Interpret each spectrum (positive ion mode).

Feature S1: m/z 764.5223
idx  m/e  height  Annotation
1  764.5179  77.4  C41H76NNaO8P+ precursor
2  722.4819  22.2
3  721.4800  37.6  C39H71NaO8P+ loss of C2H5N
4  625.5162  6.9
5  624.5042  27.0
6  623.5011  79.6  C39H68NaO4+
7  603.5226  7.4
8  602.5185  25.6
9  601.5159  54.2  C37H70NaO4+
10  577.5116  13.0
11  576.5101  37.8
12  575.4991  10.5
13  459.2432  7.1
14  439.2145  5.3
15  263.2371  6.1  C18H31O+
16  239.2374  7.5  C16H31O+
17  185.0793  7.5
18  184.0732  31.1
19  182.0211  5.3
20  164.0089  100.0  C2H8NNaO4P+
21  120.9678  27.4  C2H2O4P+
22  81.0726  5.2
Call: The ion is C41H76NNaO8P+. Likely class: Glycerophospholipids. Retention time: 9.4 min.

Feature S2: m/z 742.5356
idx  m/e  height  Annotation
1  742.5452  10.2  C41H77NO8P+ precursor
2  740.5151  4.7
3  739.5048  12.8
4  696.4728  11.3  C39H69O8P+•
5  603.5209  9.8
6  602.5249  39.0
7  601.5203  100.0  C39H69O4+
8  600.5076  36.6
9  599.5019  72.3
10  598.4855  11.6  C38H64NO4+
11  576.5086  10.0
12  575.4974  3.9
13  337.2756  4.6  C21H37O3+
14  306.2824  6.4
15  264.2401  3.7
16  263.2370  9.8  C18H31O+
17  245.2296  5.4
18  185.0733  5.9
19  184.0739  81.4  C5H15NO4P+
20  164.0074  10.4
21  120.9651  6.2
22  109.0992  4.4
Call: The ion is C41H77NO8P+. Likely class: Glycerophospholipids. Retention time: 9.0 min.

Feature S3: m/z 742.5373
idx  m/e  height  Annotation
1  603.5281  7.2
2  602.5223  45.1
3  601.5190  100.0  C39H69O4+
4  600.5078  13.5
5  599.5036  24.8  C39H67O4+
6  339.2903  3.4
7  337.2764  6.0
8  308.2949  7.8  C20H38NO+
9  307.2587  7.0
10  306.2775  5.4
11  265.2481  5.1
12  263.2376  4.4  C18H31O+
13  245.2239  2.8
14  184.0732  46.6  C5H15NO4P+
15  135.1141  2.9
Call: The ion is C41H77NO8P+. Likely class: Glycerophospholipids. Retention time: 10.3 min.

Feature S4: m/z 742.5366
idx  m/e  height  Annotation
1  742.5305  5.3
2  603.5251  12.9
3  602.5208  43.7
4  601.5184  100.0  C39H69O4+
5  600.5102  13.0  C39H68O4+•
6  599.5026  52.4  C39H67O4+
7  339.2873  4.9
8  337.2780  9.3
9  308.2944  6.8  C20H38NO+
10  307.2643  20.3  C20H35O2+
11  306.2776  10.9
12  265.2551  9.9
13  263.2375  11.0  C18H31O+
14  184.0745  44.4  C5H15NO4P+
15  123.1186  6.7
Call: The ion is C41H77NO8P+. Likely class: Glycerophospholipids. Retention time: 10.5 min.

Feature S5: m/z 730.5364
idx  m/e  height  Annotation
1  730.5313  1.3  C40H77NO8P+ precursor
2  589.5223  1.5
3  577.5083  1.2
4  576.5110  3.5
5  575.5030  11.4  C37H67O4+
6  468.3077  1.0
7  185.0781  5.5
8  184.0738  100.0  C5H15NO4P+
9  125.0017  1.8
Call: phosphatidylcholine; PC 32:2; C40H76NO8P; [M+H]+. Retention time: 9.9 min.

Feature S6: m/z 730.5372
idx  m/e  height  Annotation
1  591.5255  7.8
2  590.5262  43.1  C34H73NO4P+
3  589.5185  75.5  C38H69O4+
4  307.2643  9.5  C20H35O2+
5  185.0762  6.3
6  184.0735  100.0  C5H15NO4P+
7  133.0846  5.3
8  109.1009  5.1  C8H13+
Call: The ion is C40H77NO8P+. Likely class: Glycerophospholipids. Retention time: 10.4 min.

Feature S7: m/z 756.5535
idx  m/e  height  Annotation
1  756.5529  8.2  C42H79NO8P+ precursor
2  754.5450  4.3
3  695.4583  3.1
4  603.5191  1.9
5  602.5214  13.2
6  601.5195  22.5  C39H69O4+
7  576.5084  5.5
8  575.5044  20.9  C37H67O4+
9  571.4661  4.1
10  549.4956  2.2
11  350.2675  1.8
12  337.2749  1.9
13  307.2643  4.5  C20H35O2+
14  263.2354  2.2
15  245.2292  1.3
16  239.2443  1.7
17  185.0768  4.5
18  184.0734  100.0  C5H15NO4P+
19  146.9806  3.4
20  133.0888  1.5
21  124.9990  2.3
Call: Likely formula C42H78NO8P ([M+H]+, ion C42H79NO8P+). Likely class: Glycerophospholipids. Retention time: 9.9 min.

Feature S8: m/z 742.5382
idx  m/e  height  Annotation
1  604.5270  1.2
2  603.5266  8.8
3  602.5229  46.5
4  601.5196  100.0  C39H69O4+
5  599.5034  2.5
6  339.2896  3.0
7  337.2739  2.9
8  308.2939  2.5
9  306.2808  3.5
10  265.2532  4.9  C18H33O+
11  263.2377  4.0
12  247.2426  1.5
13  185.0771  3.9
14  184.0737  73.2  C5H15NO4P+
15  149.1348  1.4
16  137.1320  1.2
17  135.1170  1.8
18  125.0004  1.4
19  123.1170  2.1
20  121.1020  1.8
21  109.1011  1.7
22  95.0868  2.1
Call: The ion is C41H77NO8P+. Likely class: Glycerophospholipids. Retention time: 9.8 min.

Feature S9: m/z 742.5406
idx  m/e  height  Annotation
1  603.5286  12.7
2  602.5259  46.1  C39H70O4+•
3  601.5190  100.0  C39H69O4+
4  600.5057  13.6
5  599.5035  22.8  C39H67O4+
6  339.2920  3.5
7  337.2708  7.6
8  319.2597  4.9
9  308.2734  4.1
10  306.2731  6.2
11  265.2538  8.4  C18H33O+
12  263.2372  9.3  C18H31O+
13  245.2275  3.7
14  184.0739  48.3  C5H15NO4P+
15  137.1317  2.9
16  135.1177  4.6  C10H15+
17  121.1011  2.9
18  109.1009  3.9
19  95.0866  2.8
Call: The ion is C41H77NO8P+. Likely class: Glycerophospholipids. Retention time: 10.3 min.

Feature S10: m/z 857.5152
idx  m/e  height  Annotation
1  857.5168  34.4  C43H79NaO13P+ precursor
2  602.5238  10.6
3  601.5212  37.6  C39H69O4+
4  601.4402  3.4
5  599.5028  6.3
6  598.4825  2.5
7  597.4788  4.6
8  577.5097  4.9
9  576.5099  16.2
10  575.5056  15.9  C37H67O4+
11  284.0221  11.1
12  283.0191  100.0  C6H13NaO9P+
13  265.0072  4.6
14  263.2355  3.1
15  262.0476  2.9
16  184.0737  3.4
Call: Likely formula C43H79O13P ([M+Na]+, ion C43H79NaO13P+). Likely class: Glycerophospholipids. Retention time: 8.8 min.

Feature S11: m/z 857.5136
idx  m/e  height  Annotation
1  857.5145  28.8  C43H79NaO13P+ precursor
2  855.4526  2.7
3  603.5343  4.2
4  602.5245  33.8
5  601.5185  100.0
6  597.4863  5.2
7  577.5113  2.9
8  576.5053  13.4
9  575.5027  22.4
10  339.2894  3.8
11  308.2682  3.5
12  307.2648  16.9  C20H35O2+
13  305.9775  5.2
14  285.0260  2.6
15  284.0210  6.1
16  283.0187  94.1  C6H13NaO9P+
17  265.2544  5.5
18  265.0087  4.4  C6H11NaO8P+
19  264.2384  2.8
20  263.2355  6.1  C16H32NaO+
21  245.2247  3.1
22  123.1184  2.6
Call: Likely formula C43H79O13P ([M+Na]+, ion C43H79NaO13P+). Likely class: Glycerophospholipids. Retention time: 9.9 min.

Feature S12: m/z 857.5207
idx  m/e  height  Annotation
1  857.5149  33.9  C43H79NaO13P+ precursor
2  602.5219  38.0
3  601.5192  92.8
4  598.4843  3.7
5  597.4873  7.9
6  577.5126  10.7
7  576.5062  10.6
8  575.5079  15.4
9  307.2634  10.7  C20H35O2+
10  284.0233  9.7
11  283.0187  100.0  C6H13NaO9P+
12  265.2561  4.3
13  263.2344  8.3  C16H32NaO+
14  262.0517  21.3
15  184.0746  10.1
16  151.1506  3.6
17  133.1025  3.5
18  109.0995  4.0
Call: Likely formula C43H79O13P ([M+Na]+, ion C43H79NaO13P+). Likely class: Glycerophospholipids. Retention time: 9.6 min.

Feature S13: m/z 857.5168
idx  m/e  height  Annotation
1  857.5118  38.7  C43H79NaO13P+ precursor
2  602.5198  18.9
3  601.5217  65.1  C39H69O4+
4  601.4260  4.8  C33H62O7P+
5  601.2639  3.5
6  600.5161  3.8
7  599.5009  4.8  C37H68NaO4+
8  597.4888  10.3
9  576.5192  6.5
10  575.5046  25.1
11  502.3346  3.5
12  301.0285  4.2
13  284.0196  7.0
14  283.0186  100.0  C6H13NaO9P+
15  265.2528  6.1  C18H33O+
16  263.2364  7.0
17  262.0501  6.5
Call: Likely formula C43H79O13P ([M+Na]+, ion C43H79NaO13P+). Likely class: Glycerophospholipids. Retention time: 8.9 min.

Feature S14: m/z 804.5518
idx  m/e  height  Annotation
1  804.5509  100.0
2  802.5485  1.2
3  748.4847  1.5
4  747.4830  8.1
5  746.4800  28.5
6  745.4775  60.9  C41H71NaO8P+ loss of C3H9N
7  623.4928  7.3
8  622.4885  28.9
9  621.4855  69.3
10  601.5048  2.4
11  600.5076  11.3
12  599.5033  28.5
13  524.3123  2.3
14  502.3292  4.9
15  466.2393  1.4
16  465.2368  5.8
17  263.2354  3.4  C16H32NaO+
18  184.0734  23.9
19  164.9925  4.4  C2H7NaO5P+
20  147.9869  1.2
21  146.9821  69.0  C2H5NaO4P+
22  86.0976  5.6  C5H12N+
Call: The ion is C44H80NNaO8P+. Likely class: Glycerophospholipids. Retention time: 8.7 min.

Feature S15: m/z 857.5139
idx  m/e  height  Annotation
1  857.5203  30.2  C43H79NaO13P+ precursor
2  603.5306  3.4
3  602.5262  29.7
4  601.5192  100.0
5  598.4854  3.7
6  597.4815  5.8
7  576.5030  11.3
8  575.5089  14.1
9  308.2619  3.7
10  307.2640  5.2  C20H35O2+
11  285.0257  5.4
12  284.0229  9.7
13  283.0183  90.1  C6H13NaO9P+
14  265.2531  6.7  C18H33O+
15  262.0481  16.1  C13H10O6+•
16  109.1048  4.7
17  95.0858  3.9
Call: Likely formula C43H79O13P ([M+Na]+, ion C43H79NaO13P+). Likely class: Glycerophospholipids. Retention time: 9.5 min.

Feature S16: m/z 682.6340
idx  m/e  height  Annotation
1  682.6317  21.5  C42H84NO5+ precursor
2  666.6249  10.4
3  665.6263  37.5
4  664.6234  100.0  C42H82NO4+ loss of H2O
5  647.6182  10.4
6  646.6165  16.3  C42H80NO3+ loss of 2 H2O
7  628.6000  5.8
8  384.3824  9.4
9  316.2862  7.4  C18H38NO3+
10  299.2744  6.3  C22H35+
11  298.2755  36.6  C18H36NO2+
12  282.2693  5.1
13  281.2657  14.7
14  280.2645  54.8  C18H34NO+
15  264.2344  5.0
16  263.2368  19.9  C18H31O+
17  262.2548  46.9
18  250.2570  5.0
19  184.0732  6.3
20  121.1049  6.1
Call: Likely formula C42H83NO5 ([M+H]+, ion C42H84NO5+). Likely class: Sphingolipids. Retention time: 9.9 min.

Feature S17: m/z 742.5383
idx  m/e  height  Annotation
1  603.5255  6.3
2  602.5225  31.9
3  601.5197  70.3  C39H69O4+
4  339.2892  2.3
5  337.2744  2.0
6  308.2958  2.0
7  306.2784  2.7
8  265.2527  3.9
9  263.2363  3.2
10  247.2424  1.1
11  185.0770  5.3
12  184.0737  100.0  C5H15NO4P+
13  149.1328  1.1
14  135.1175  1.5
15  125.0002  1.5
16  123.1171  1.4
17  121.1018  1.1
18  109.1021  1.4
19  95.0866  1.7
Call: The ion is C41H77NO8P+. Likely class: Glycerophospholipids. Retention time: 9.7 min.

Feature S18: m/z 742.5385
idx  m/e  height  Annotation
1  603.5233  14.9
2  602.5208  49.5
3  601.5198  100.0  C39H69O4+
4  600.5107  10.7  C35H71NO4P+
5  599.5032  36.4  C39H67O4+
6  573.4911  3.6
7  339.2888  4.6  C21H39O3+
8  308.2964  4.4  C20H38NO+
9  307.2684  4.0
10  306.2800  11.3  C20H36NO+
11  265.2593  4.2
12  263.2403  11.2
13  184.0730  43.8  C5H15NO4P+
14  147.1155  3.4
15  137.1335  7.8  C10H17+
16  135.1178  3.5
17  125.0007  3.7
18  123.1182  4.3
19  121.1030  4.5
20  97.1021  4.9  C7H13+
21  95.0870  5.1
22  81.0685  4.8
Call: The ion is C41H77NO8P+. Likely class: Glycerophospholipids. Retention time: 10.4 min.

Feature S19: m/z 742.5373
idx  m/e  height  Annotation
1  603.5298  13.2
2  602.5204  40.3
3  601.5215  100.0  C39H69O4+
4  600.5074  20.5
5  599.5031  52.3  C39H67O4+
6  589.5197  5.2  C38H69O4+
7  337.2825  6.5
8  308.2925  10.7
9  308.2708  5.2
10  307.2693  25.4
11  306.2784  16.7
12  265.2529  6.1  C18H33O+
13  263.2357  14.8
14  245.2224  6.9
15  184.0737  42.8  C5H15NO4P+
16  133.0881  5.2
17  123.1173  8.5  C9H15+
18  121.1023  5.2  C9H13+
19  109.1038  5.3
Call: The ion is C41H77NO8P+. Likely class: Glycerophospholipids. Retention time: 10.6 min.

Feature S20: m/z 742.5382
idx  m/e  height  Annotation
1  604.5310  1.1
2  603.5266  9.1
3  602.5220  46.1
4  601.5194  100.0  C39H69O4+
5  599.5037  2.6
6  339.2891  3.0
7  337.2750  3.2
8  308.2957  2.8
9  306.2792  3.8
10  265.2527  4.7  C18H33O+
11  263.2368  4.5  C18H31O+
12  247.2422  1.4
13  185.0762  4.5
14  184.0736  89.4  C5H15NO4P+
15  149.1335  1.1
16  135.1171  1.5
17  125.0012  1.3
18  123.1172  1.6
19  121.1021  1.4
20  109.1018  2.1
21  95.0869  1.7
22  81.0707  1.2
Call: The ion is C41H77NO8P+. Likely class: Glycerophospholipids. Retention time: 9.8 min.

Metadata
Source given for the study: food metagenome
Instrument: maXis
Preparation in this study: Ethanol extraction of food samples; C18 reversed-phase UHPLC on a Bruker maXis Impact, positive-mode LC-MS/MS.
Food group: Other_meats_based_zoo
Material: dog feed 52
Method: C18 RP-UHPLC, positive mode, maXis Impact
Extract: ethanol
Study: GFOP - Food - Plate15 grain
Tags: Global FoodOmics, GFOP, food, grain, metabolome, microbiome
